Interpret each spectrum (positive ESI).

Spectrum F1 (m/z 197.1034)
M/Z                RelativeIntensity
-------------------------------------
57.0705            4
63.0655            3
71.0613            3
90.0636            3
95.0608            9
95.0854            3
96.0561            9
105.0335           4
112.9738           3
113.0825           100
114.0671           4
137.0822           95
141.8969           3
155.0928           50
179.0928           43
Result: Likely formula C8H12N4O2 ([M+H]+, ion C8H13N4O2+). Retention time: 14.1 min.
Annotated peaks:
m/z 95.0608 C5H7N2+
m/z 96.0561 C4H6N3+
m/z 113.0825 C4H9N4+
m/z 137.0822 C6H9N4+
m/z 155.0928 C6H11N4O+
m/z 179.0928 C8H11N4O+

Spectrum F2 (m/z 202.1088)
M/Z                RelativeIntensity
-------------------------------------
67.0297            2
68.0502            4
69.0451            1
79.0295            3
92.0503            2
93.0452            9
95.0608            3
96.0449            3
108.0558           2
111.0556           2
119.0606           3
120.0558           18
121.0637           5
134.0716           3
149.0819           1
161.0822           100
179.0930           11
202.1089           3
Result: Composition C10H12N5+; not identified further. Retention time: 14.1 min.
Annotated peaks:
m/z 93.0452 C5H5N2+
m/z 120.0558 C6H6N3+
m/z 161.0822 C8H9N4+
m/z 202.1089 C10H12N5+ precursor

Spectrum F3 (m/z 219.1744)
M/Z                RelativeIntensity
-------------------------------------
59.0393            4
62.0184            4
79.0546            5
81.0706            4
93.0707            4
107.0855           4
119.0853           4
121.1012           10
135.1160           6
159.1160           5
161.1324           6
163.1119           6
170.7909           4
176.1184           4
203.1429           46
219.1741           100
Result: Composition C15H23O+; not identified further. Retention time: 14.0 min.
Annotated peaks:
m/z 79.0546 C6H7+
m/z 81.0706 C6H9+
m/z 93.0707 C7H9+
m/z 107.0855 C8H11+
m/z 119.0853 C9H11+
m/z 121.1012 C9H13+
m/z 161.1324 C12H17+
m/z 163.1119 C11H15O+
m/z 203.1429 C14H19O+
m/z 219.1741 C15H23O+ precursor

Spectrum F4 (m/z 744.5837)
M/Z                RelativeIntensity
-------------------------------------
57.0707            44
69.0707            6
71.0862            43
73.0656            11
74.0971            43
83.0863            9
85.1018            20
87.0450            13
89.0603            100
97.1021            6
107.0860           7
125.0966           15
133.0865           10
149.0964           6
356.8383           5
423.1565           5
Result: Composition C38H82NO12+; not identified further. Class: Organooxygen compounds. Retention time: 11.3 min.
Annotated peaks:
m/z 57.0707 C4H9+
m/z 69.0707 C5H9+
m/z 71.0862 C5H11+
m/z 73.0656 C4H9O+
m/z 83.0863 C6H11+
m/z 85.1018 C6H13+
m/z 87.0450 C4H7O2+
m/z 89.0603 C4H9O2+
m/z 97.1021 C7H13+
m/z 107.0860 C8H11+
m/z 125.0966 C8H13O+
m/z 133.0865 C6H13O3+
m/z 149.0964 C10H13O+

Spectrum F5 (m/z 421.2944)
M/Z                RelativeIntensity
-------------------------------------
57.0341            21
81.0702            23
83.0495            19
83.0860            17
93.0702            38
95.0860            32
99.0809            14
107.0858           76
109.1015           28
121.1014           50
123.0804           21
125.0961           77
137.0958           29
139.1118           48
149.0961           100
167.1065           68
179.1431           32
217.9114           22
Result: Best ion formula, uncertain: C25H41O5+. Retention time: 11.5 min.
Annotated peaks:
m/z 57.0341 C3H5O+
m/z 81.0702 C6H9+
m/z 83.0495 C5H7O+
m/z 83.0860 C6H11+
m/z 93.0702 C7H9+
m/z 95.0860 C7H11+
m/z 99.0809 C6H11O+
m/z 107.0858 C8H11+
m/z 109.1015 C8H13+
m/z 121.1014 C9H13+
m/z 123.0804 C8H11O+
m/z 125.0961 C8H13O+
m/z 137.0958 C9H13O+
m/z 139.1118 C9H15O+
m/z 149.0961 C10H13O+
m/z 167.1065 C10H15O2+
m/z 179.1431 C12H19O+

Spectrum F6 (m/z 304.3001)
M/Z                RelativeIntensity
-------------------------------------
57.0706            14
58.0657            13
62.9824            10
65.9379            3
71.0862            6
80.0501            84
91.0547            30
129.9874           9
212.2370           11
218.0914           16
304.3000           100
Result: [M]+ of C21H38N: Cetylpyridinium, CCCCCCCCCCCCCCCC[n+]1ccccc1, or an isomer much like it. Class: Pyridines and derivatives. Retention time: 11.3 min.
Structure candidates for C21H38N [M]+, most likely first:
Cetylpyridinium, CCCCCCCCCCCCCCCC[n+]1ccccc1: 0.90
not listed: 0.10
Annotated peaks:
m/z 57.0706 C4H9+
m/z 58.0657 C3H8N+
m/z 71.0862 C5H11+
m/z 80.0501 C5H6N+
m/z 91.0547 C7H7+
m/z 212.2370 C14H30N+
m/z 304.3000 C21H38N+ precursor

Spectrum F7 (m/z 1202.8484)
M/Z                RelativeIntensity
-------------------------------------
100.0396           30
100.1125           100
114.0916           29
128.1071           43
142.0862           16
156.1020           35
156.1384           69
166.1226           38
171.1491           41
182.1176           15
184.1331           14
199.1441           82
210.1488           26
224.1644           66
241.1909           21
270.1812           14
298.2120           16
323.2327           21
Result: Composition C62H112N11O12+; not identified further. Class: Peptidomimetics. Retention time: 11.1 min.
Annotated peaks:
m/z 100.0396 C4H6NO2+
m/z 100.1125 C6H14N+
m/z 114.0916 C6H12NO+
m/z 128.1071 C7H14NO+
m/z 142.0862 C7H12NO2+
m/z 156.1020 C8H14NO2+
m/z 156.1384 C9H18NO+
m/z 166.1226 C10H16NO+
m/z 171.1491 C9H19N2O+
m/z 182.1176 C10H16NO2+
m/z 184.1331 C10H18NO2+
m/z 199.1441 C10H19N2O2+
m/z 210.1488 C12H20NO2+
m/z 224.1644 C13H22NO2+
m/z 241.1909 C13H25N2O2+
m/z 270.1812 C13H24N3O3+
m/z 298.2120 C15H28N3O3+
m/z 323.2327 C18H31N2O3+

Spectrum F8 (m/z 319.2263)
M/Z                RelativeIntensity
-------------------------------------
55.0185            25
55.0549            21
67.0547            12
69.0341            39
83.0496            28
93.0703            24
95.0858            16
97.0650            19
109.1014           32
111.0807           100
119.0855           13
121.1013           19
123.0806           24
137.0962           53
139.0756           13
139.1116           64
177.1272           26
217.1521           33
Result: Composition C20H31O3+; not identified further. Retention time: 11.5 min.
Annotated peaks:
m/z 55.0185 C3H3O+
m/z 55.0549 C4H7+
m/z 67.0547 C5H7+
m/z 69.0341 C4H5O+
m/z 83.0496 C5H7O+
m/z 93.0703 C7H9+
m/z 95.0858 C7H11+
m/z 97.0650 C6H9O+
m/z 109.1014 C8H13+
m/z 111.0807 C7H11O+
m/z 119.0855 C9H11+
m/z 121.1013 C9H13+
m/z 123.0806 C8H11O+
m/z 137.0962 C9H13O+
m/z 139.0756 C8H11O2+
m/z 139.1116 C9H15O+
m/z 177.1272 C12H17O+

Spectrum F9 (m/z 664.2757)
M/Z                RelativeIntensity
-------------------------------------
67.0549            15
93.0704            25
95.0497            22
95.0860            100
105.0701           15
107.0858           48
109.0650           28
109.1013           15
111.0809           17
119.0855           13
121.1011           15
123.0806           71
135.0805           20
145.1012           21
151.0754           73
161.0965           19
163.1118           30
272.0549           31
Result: Composition C36H42NO11+; not identified further. Retention time: 11.2 min.
Annotated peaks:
m/z 67.0549 C5H7+
m/z 93.0704 C7H9+
m/z 95.0497 C6H7O+
m/z 95.0860 C7H11+
m/z 105.0701 C8H9+
m/z 107.0858 C8H11+
m/z 109.0650 C7H9O+
m/z 109.1013 C8H13+
m/z 111.0809 C7H11O+
m/z 119.0855 C9H11+
m/z 121.1011 C9H13+
m/z 123.0806 C8H11O+
m/z 135.0805 C9H11O+
m/z 145.1012 C11H13+
m/z 151.0754 C9H11O2+
m/z 161.0965 C11H13O+
m/z 163.1118 C11H15O+
m/z 272.0549 C14H10NO5+

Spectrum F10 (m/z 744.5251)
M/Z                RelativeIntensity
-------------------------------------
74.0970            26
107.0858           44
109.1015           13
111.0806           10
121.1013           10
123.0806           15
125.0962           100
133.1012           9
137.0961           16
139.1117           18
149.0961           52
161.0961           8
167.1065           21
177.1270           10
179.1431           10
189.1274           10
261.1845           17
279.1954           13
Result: Composition C40H74NO11+; not identified further. Retention time: 11.5 min.
Annotated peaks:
m/z 107.0858 C8H11+
m/z 109.1015 C8H13+
m/z 111.0806 C7H11O+
m/z 121.1013 C9H13+
m/z 123.0806 C8H11O+
m/z 125.0962 C8H13O+
m/z 133.1012 C10H13+
m/z 137.0961 C9H13O+
m/z 139.1117 C9H15O+
m/z 149.0961 C10H13O+
m/z 161.0961 C11H13O+
m/z 167.1065 C10H15O2+
m/z 177.1270 C12H17O+
m/z 179.1431 C12H19O+
m/z 189.1274 C13H17O+
m/z 261.1845 C17H25O2+
m/z 279.1954 C17H27O3+

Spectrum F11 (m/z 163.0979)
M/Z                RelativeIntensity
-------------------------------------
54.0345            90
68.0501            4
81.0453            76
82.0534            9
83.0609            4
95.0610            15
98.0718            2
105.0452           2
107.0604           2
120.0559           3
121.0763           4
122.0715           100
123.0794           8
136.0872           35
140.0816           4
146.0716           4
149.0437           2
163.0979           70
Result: Composition C8H11N4+; not identified further. Retention time: 11.3 min.
Annotated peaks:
m/z 54.0345 C3H4N+
m/z 68.0501 C4H6N+
m/z 81.0453 C4H5N2+
m/z 95.0610 C5H7N2+
m/z 121.0763 C7H9N2+
m/z 122.0715 C6H8N3+
m/z 136.0872 C7H10N3+
m/z 146.0716 C8H8N3+
m/z 163.0979 C8H11N4+ precursor

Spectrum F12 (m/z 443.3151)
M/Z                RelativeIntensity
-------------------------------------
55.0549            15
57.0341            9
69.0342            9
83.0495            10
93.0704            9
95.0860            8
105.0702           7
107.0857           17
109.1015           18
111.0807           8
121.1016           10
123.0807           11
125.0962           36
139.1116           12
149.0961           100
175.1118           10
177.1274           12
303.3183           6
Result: Composition C28H43O4+; not identified further. Retention time: 11.5 min.
Annotated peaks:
m/z 55.0549 C4H7+
m/z 57.0341 C3H5O+
m/z 69.0342 C4H5O+
m/z 83.0495 C5H7O+
m/z 93.0704 C7H9+
m/z 95.0860 C7H11+
m/z 105.0702 C8H9+
m/z 107.0857 C8H11+
m/z 109.1015 C8H13+
m/z 111.0807 C7H11O+
m/z 121.1016 C9H13+
m/z 123.0807 C8H11O+
m/z 125.0962 C8H13O+
m/z 139.1116 C9H15O+
m/z 149.0961 C10H13O+
m/z 175.1118 C12H15O+
m/z 177.1274 C12H17O+

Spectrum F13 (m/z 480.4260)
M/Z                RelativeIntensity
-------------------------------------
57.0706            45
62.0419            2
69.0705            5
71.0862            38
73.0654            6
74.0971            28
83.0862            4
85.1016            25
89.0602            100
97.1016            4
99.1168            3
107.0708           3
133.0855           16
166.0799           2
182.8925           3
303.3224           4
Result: Composition C26H58NO6+; not identified further. Retention time: 11.4 min.
Annotated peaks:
m/z 57.0706 C4H9+
m/z 69.0705 C5H9+
m/z 71.0862 C5H11+
m/z 73.0654 C4H9O+
m/z 83.0862 C6H11+
m/z 85.1016 C6H13+
m/z 97.1016 C7H13+

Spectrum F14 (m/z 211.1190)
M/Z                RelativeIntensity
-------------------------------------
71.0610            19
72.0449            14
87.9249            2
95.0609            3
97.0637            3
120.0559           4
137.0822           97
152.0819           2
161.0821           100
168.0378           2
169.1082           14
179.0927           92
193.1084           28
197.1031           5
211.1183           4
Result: Likely formula C9H14N4O2 ([M+H]+, ion C9H15N4O2+). Retention time: 14.1 min.
Annotated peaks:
m/z 71.0610 C3H7N2+
m/z 72.0449 C3H6NO+
m/z 137.0822 C6H9N4+
m/z 161.0821 C8H9N4+
m/z 169.1082 C7H13N4O+
m/z 179.0927 C8H11N4O+
m/z 193.1084 C9H13N4O+
m/z 197.1031 C8H13N4O2+
m/z 211.1183 C9H15N4O2+ precursor

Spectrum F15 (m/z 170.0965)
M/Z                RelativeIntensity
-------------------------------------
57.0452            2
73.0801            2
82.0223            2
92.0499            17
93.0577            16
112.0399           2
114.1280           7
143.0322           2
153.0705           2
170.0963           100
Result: Composition C12H12N+; not identified further. Class: Benzene and substituted derivatives. Retention time: 12.6 min.
Annotated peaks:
m/z 92.0499 C6H6N+
m/z 93.0577 C6H7N+•
m/z 153.0705 C12H9+
m/z 170.0963 C12H12N+ precursor

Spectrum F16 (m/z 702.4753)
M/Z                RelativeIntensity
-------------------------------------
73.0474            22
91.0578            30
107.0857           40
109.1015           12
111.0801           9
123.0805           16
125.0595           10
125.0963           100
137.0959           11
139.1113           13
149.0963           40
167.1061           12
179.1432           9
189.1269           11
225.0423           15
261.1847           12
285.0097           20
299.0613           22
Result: Likely formula C37H64O11 ([M+NH4]+, ion C37H68NO11+). Retention time: 11.5 min.
Structure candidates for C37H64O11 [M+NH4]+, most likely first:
CCC1(C2OC(C3OC(O)(CO)C(C)CC3C)CC2C)CCC(C2(C)CCC3(CC(O)C(C)C(C(C)C(OC)C(C)C(=O)OC)O3)O2)O1: 0.08
CCC1(C2OC(C3OC(CO)(OC)C(C)CC3C)CC2C)CCC(C2(C)CCC3(CC(O)C(C)C(C(C)C(OC)C(C)C(=O)O)O3)O2)O1: 0.05
CCC1(C2CCC(CC)(C3OC(C4OC(O)(CO)C(C)CC4C)CC3C)O2)CCC2(CC(O)C(C)C(C(C)C(OC)C(C)C(=O)O)O2)O1: 0.05
Kijimicin, CCC(O)C1(C)CC(C)C(O)(C2CC(C)C(C3(C)CCC(C4CCC5(O4)OC(C(C)C(OC)C(C)C(=O)O)C(C)C(OC)C5C)O3)O2)O1: 0.04
not listed: 0.78
Annotated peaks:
m/z 107.0857 C8H11+
m/z 109.1015 C8H13+
m/z 111.0801 C7H11O+
m/z 123.0805 C8H11O+
m/z 125.0595 C7H9O2+
m/z 125.0963 C8H13O+
m/z 137.0959 C9H13O+
m/z 139.1113 C9H15O+
m/z 149.0963 C10H13O+
m/z 167.1061 C10H15O2+
m/z 179.1432 C12H19O+
m/z 189.1269 C13H17O+
m/z 225.0423 C13H7NO3+•
m/z 261.1847 C17H25O2+
m/z 299.0613 C9H15O11+

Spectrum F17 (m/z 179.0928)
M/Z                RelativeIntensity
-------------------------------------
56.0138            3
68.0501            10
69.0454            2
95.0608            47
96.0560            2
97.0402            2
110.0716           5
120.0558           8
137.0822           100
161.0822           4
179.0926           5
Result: Composition C8H11N4O+; not identified further. Retention time: 14.1 min.
Annotated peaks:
m/z 68.0501 C4H6N+
m/z 95.0608 C5H7N2+
m/z 110.0716 C5H8N3+
m/z 120.0558 C6H6N3+
m/z 137.0822 C6H9N4+
m/z 179.0926 C8H11N4O+ precursor

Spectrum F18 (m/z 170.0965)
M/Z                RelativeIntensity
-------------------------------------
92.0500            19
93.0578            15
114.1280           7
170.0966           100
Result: Composition C12H12N+; not identified further. Class: Benzene and substituted derivatives. Retention time: 13.9 min.
Annotated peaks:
m/z 92.0500 C6H6N+
m/z 93.0578 C6H7N+•
m/z 170.0966 C12H12N+ precursor

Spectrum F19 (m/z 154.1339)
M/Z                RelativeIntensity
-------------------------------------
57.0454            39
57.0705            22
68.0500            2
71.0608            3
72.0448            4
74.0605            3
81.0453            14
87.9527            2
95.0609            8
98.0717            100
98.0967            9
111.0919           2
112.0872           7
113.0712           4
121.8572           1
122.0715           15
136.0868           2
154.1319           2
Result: Likely formula C8H15N3 ([M+H]+, ion C8H16N3+). Retention time: 11.2 min.
Annotated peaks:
m/z 57.0454 C2H5N2+
m/z 57.0705 C4H9+
m/z 81.0453 C4H5N2+
m/z 95.0609 C5H7N2+
m/z 98.0717 C4H8N3+
m/z 98.0967 C6H12N+
m/z 112.0872 C5H10N3+

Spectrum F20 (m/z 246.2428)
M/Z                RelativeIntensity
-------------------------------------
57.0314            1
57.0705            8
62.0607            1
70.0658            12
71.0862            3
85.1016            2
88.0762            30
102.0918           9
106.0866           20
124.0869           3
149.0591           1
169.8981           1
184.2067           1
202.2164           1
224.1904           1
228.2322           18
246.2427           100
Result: Composition C14H32NO2+; not identified further. Retention time: 13.9 min.
Annotated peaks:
m/z 57.0705 C4H9+
m/z 71.0862 C5H11+
m/z 85.1016 C6H13+
m/z 202.2164 C12H28NO+
m/z 228.2322 C14H30NO+
m/z 246.2427 C14H32NO2+ precursor

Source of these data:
Instrument: Q Exactive HF
Preparation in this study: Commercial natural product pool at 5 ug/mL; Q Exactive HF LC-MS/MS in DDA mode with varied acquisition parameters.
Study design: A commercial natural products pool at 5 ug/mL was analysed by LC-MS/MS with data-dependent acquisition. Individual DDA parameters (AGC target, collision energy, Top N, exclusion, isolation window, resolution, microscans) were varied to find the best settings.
Material: commercial natural products pool
Method: DDA, NCE 40
Dose: 5 ug/mL
Data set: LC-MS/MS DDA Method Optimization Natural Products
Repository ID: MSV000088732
